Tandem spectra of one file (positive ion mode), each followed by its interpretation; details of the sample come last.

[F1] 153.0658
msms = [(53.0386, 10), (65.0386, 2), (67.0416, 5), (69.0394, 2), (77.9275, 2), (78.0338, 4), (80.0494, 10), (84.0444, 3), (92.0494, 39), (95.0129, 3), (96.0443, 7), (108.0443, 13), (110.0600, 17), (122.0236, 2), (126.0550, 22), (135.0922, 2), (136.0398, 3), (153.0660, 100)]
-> [M+H]+ of C7H8N2O2: N1-Methyl-2-pyridone-5-carboxamide, Cn1cc(C(N)=O)ccc1=O, or an isomer much like it. Likely class: Pyridines and derivatives. Elutes at 1066 s.
Structure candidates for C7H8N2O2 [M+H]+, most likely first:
  48% N1-Methyl-2-pyridone-5-carboxamide, Cn1cc(C(N)=O)ccc1=O
  52% not listed
Annotated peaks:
  153.0660 precursor
  136.0398 C7H6NO2+ loss of NH3
  126.0550 C6H8NO2+ loss of HCN
  122.0236 C6H4NO2+ loss of CH5N
  110.0600 C6H8NO+ loss of HNCO
  108.0443 C6H6NO+ loss of CH3NO
  96.0443 C5H6NO+ loss of C2H3NO
  95.0129 C5H3O2+ loss of C2H6N2
  92.0494 C6H6N+ loss of CH3NO2
  84.0444 C4H6NO+ loss of C3H3NO
  80.0494 C5H6N+ loss of C2H3NO2
  78.0338 C5H4N+ loss of C2H5NO2
  65.0386 C5H5+ loss of C2H4N2O2
  53.0386 C4H5+

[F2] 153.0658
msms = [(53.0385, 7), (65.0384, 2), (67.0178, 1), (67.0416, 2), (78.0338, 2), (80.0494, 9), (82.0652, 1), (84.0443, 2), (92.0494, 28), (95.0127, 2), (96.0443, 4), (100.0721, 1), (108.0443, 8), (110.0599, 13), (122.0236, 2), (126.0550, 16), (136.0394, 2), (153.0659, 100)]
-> [M+H]+ of C7H8N2O2: N1-Methyl-2-pyridone-5-carboxamide, Cn1cc(C(N)=O)ccc1=O, or an isomer much like it. Likely class: Pyridines and derivatives. Elutes at 1073 s.
Structure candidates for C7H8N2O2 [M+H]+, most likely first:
  48% N1-Methyl-2-pyridone-5-carboxamide, Cn1cc(C(N)=O)ccc1=O
  52% not listed
Annotated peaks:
  153.0659 precursor
  136.0394 C7H6NO2+ loss of NH3
  126.0550 C6H8NO2+ loss of HCN
  122.0236 C6H4NO2+ loss of CH5N
  110.0599 C6H8NO+ loss of HNCO
  108.0443 C6H6NO+ loss of CH3NO
  96.0443 C5H6NO+ loss of C2H3NO
  95.0127 C5H3O2+ loss of C2H6N2
  92.0494 C6H6N+ loss of CH3NO2
  84.0443 C4H6NO+ loss of C3H3NO
  82.0652 C5H8N+ loss of C2HNO2
  80.0494 C5H6N+ loss of C2H3NO2
  78.0338 C5H4N+ loss of C2H5NO2
  65.0384 C5H5+ loss of C2H4N2O2
  53.0385 C4H5+

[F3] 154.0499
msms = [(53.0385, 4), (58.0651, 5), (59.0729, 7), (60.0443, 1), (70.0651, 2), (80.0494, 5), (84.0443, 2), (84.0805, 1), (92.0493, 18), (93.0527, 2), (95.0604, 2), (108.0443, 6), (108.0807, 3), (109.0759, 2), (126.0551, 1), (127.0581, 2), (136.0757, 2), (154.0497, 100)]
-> Likely formula C7H7NO3 ([M+H]+, ion C7H8NO3+). Elutes at 1074 s.
Annotated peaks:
  154.0497 precursor
  126.0551 C6H8NO2+ loss of CO
  108.0443 C6H6NO+ loss of CH2O2
  92.0493 C6H6N+ loss of CH2O3
  84.0443 C4H6NO+ loss of C3H2O2
  80.0494 C5H6N+ loss of C2H2O3
  70.0651 C4H8N+ loss of C3O3
  53.0385 C4H5+

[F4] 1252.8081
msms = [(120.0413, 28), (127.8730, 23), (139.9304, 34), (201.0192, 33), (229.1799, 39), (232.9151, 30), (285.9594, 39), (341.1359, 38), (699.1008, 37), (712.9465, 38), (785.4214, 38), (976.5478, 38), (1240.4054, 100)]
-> Not annotated. Elutes at 1062 s.

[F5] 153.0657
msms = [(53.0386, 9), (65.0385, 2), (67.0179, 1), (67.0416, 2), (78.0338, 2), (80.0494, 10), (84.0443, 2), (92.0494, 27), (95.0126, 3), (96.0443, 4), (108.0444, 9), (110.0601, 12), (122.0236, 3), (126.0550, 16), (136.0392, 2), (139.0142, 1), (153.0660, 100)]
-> [M+H]+ of C7H8N2O2: N1-Methyl-2-pyridone-5-carboxamide, Cn1cc(C(N)=O)ccc1=O, or an isomer much like it. Elutes at 1070 s.
Structure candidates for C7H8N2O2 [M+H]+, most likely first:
  48% N1-Methyl-2-pyridone-5-carboxamide, Cn1cc(C(N)=O)ccc1=O
  52% not listed
Annotated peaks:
  153.0660 precursor
  136.0392 C7H6NO2+ loss of NH3
  126.0550 C6H8NO2+ loss of HCN
  122.0236 C6H4NO2+ loss of CH5N
  110.0601 C6H8NO+ loss of HNCO
  108.0444 C6H6NO+ loss of CH3NO
  96.0443 C5H6NO+ loss of C2H3NO
  95.0126 C5H3O2+ loss of C2H6N2
  92.0494 C6H6N+ loss of CH3NO2
  84.0443 C4H6NO+ loss of C3H3NO
  80.0494 C5H6N+ loss of C2H3NO2
  78.0338 C5H4N+ loss of C2H5NO2
  67.0179 C4H3O+ loss of C3H6N2O
  65.0385 C5H5+ loss of C2H4N2O2
  53.0386 C4H5+

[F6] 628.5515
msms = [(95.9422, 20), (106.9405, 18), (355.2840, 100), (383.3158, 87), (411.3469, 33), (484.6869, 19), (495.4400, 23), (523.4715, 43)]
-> triacylglycerol; TG 34:0; C37H70O6; [M+NH4]+. Only the total of carbons and double bonds is known. Elutes at 1072 s.
Annotated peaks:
  523.4715 C33H63O4+
  495.4400 C31H59O4+
  411.3469 C25H47O4+
  383.3158 C23H43O4+
  355.2840 C21H39O4+

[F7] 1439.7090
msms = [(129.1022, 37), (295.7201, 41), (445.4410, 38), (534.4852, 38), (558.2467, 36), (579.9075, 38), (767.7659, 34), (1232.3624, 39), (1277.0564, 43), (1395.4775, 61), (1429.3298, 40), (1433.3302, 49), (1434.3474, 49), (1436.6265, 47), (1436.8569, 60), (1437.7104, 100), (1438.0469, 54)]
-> No annotation. Elutes at 1062 s.

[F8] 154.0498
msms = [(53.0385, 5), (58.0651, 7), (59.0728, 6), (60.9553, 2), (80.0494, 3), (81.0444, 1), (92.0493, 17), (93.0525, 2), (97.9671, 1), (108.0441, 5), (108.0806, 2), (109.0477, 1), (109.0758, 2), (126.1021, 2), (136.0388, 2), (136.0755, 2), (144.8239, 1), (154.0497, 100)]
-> Likely formula C7H7NO3 ([M+H]+, ion C7H8NO3+). Elutes at 1071 s.
Annotated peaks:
  154.0497 precursor
  136.0388 C7H6NO2+ loss of H2O
  108.0441 C6H6NO+ loss of CH2O2
  92.0493 C6H6N+ loss of CH2O3
  80.0494 C5H6N+ loss of C2H2O3
  53.0385 C4H5+

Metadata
Organism: Bifidobacterium longum
Mass spectrometer: Orbitrap Fusion Lumos
Preparation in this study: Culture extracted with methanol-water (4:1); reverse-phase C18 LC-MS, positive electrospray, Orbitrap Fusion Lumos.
Material: culture
Method: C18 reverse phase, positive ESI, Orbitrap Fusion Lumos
Treatment: GR-7 (bile salt hydrolase inhibitor) with cholic acid and deoxycholic acid
Extract: methanol-water (4:1)
Time: 8 hours
Dataset: Bile salt hydrolase Inhibitor (GR-7) and Cholic acid (CA)/Deoxycholic Acid (DCA) treated Bifidobacterium Samples
Repository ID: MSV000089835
